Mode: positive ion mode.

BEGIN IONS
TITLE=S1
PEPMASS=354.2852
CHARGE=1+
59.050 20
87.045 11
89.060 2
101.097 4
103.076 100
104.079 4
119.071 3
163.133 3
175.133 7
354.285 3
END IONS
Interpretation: Ion C17H40NO6+, likely [M+NH4]+ of C17H36O6; structure open. Class: Organooxygen compounds. Estimated probability 0.95. Retention 4.1 min.
Annotated peaks: 59.050 C3H7O+; 87.045 C4H7O2+; 103.076 C5H11O2+; 175.133 C9H19O3+; 354.285 precursor
Ranked candidates for C17H36O6 [M+NH4]+: 0.42 CCCCOCCOCCOCOCCOCCOCCCC; 0.58 none of these

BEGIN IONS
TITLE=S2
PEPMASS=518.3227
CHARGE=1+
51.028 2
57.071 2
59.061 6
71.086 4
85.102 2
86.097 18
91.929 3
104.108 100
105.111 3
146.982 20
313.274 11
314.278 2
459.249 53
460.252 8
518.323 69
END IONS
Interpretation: [M+Na]+ of LPC 16:0, C24H50NO7P; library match, given at the level the spectrum supports. Compound class: lysophosphatidylcholine. Retention 4.1 min.
Annotated peaks: 57.071 C4H9+; 71.086 C5H11+; 86.097 C5H12N+; 104.108 C5H14NO+; 146.982 C2H5NaO4P+; 313.274 C19H37O3+; 459.249 C21H41NaO7P+ (C3H9N lost); 518.323 precursor

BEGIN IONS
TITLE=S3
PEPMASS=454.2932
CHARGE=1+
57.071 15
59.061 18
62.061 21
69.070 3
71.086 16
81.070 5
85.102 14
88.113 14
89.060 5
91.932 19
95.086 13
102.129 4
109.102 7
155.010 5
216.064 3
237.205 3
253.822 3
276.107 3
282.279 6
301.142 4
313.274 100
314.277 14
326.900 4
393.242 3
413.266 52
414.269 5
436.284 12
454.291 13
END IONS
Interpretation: lysophosphatidylethanolamine; LPE 16:0; C21H44NO7P; [M+H]+. The spectrum gives chain length, not branching or attachment site. Retention 4.1 min.
Annotated peaks: 57.071 C4H9+; 62.061 C2H8NO+; 71.086 C5H11+; 81.070 C6H9+; 85.102 C6H13+; 88.113 C5H14N+; 89.060 C4H9O2+; 95.086 C7H11+; 102.129 C6H16N+; 109.102 C8H13+; 155.010 C3H8O5P+; 282.279 C18H36NO+; 301.142 C11H26O7P+; 313.274 C19H37O3+; 413.266 C19H42O7P+ (C2H3N lost); 436.284 C21H43NO6P+ (H2O lost); 454.291 precursor

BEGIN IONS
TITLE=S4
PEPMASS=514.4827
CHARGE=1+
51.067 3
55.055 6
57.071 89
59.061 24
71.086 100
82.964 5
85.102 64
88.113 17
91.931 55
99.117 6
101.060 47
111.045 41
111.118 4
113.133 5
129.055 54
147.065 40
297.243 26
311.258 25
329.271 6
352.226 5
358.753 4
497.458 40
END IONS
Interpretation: Ion C31H64NO4+, likely [M+NH4]+ of C31H60O4; structure open. Class: Fatty Acyls. Estimated probability 0.98. Retention 4.2 min.
Annotated peaks: 55.055 C4H7+; 57.071 C4H9+; 71.086 C5H11+; 85.102 C6H13+; 99.117 C7H15+; 101.060 C5H9O2+; 111.045 C6H7O2+; 111.118 C8H15+; 113.133 C8H17+; 129.055 C6H9O3+; 147.065 C6H11O4+; 329.271 C19H37O4+; 497.458 C31H61O4+ (NH3 lost)
Ranked candidates for C31H60O4 [M+NH4]+: 0.11 1-O-dodecyl 6-O-tridecyl hexanedioate, CCCCCCCCCCCCCOC(=O)CCCCC(=O)OCCCCCCCCCCCC; 0.04 CC(C)CCCCCCCCCCOC(=O)CCCCC(=O)OCCCCCCCCCC(C)C (in silico); 0.85 none of these

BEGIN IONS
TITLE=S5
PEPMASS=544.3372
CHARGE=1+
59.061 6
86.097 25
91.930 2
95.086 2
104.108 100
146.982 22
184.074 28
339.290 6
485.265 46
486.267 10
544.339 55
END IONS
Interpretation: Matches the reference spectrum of LPC 18:1: C26H52NO7P, ion [M+Na]+. Double-bond position and branching are not determined. Belongs to lysophosphatidylcholine. Retention 4.2 min.
Annotated peaks: 86.097 C5H12N+; 95.086 C7H11+; 104.108 C5H14NO+; 146.982 C2H5NaO4P+; 485.265 C23H43NaO7P+ (C3H9N lost); 544.339 precursor

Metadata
Sample origin: Homo sapiens
Instrument: Q-Exactive
Preparation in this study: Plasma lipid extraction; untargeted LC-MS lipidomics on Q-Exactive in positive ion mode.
Method: positive mode LC-MS, Q-Exactive
Clinical group: early-stage lung cancer
Material: plasma
Data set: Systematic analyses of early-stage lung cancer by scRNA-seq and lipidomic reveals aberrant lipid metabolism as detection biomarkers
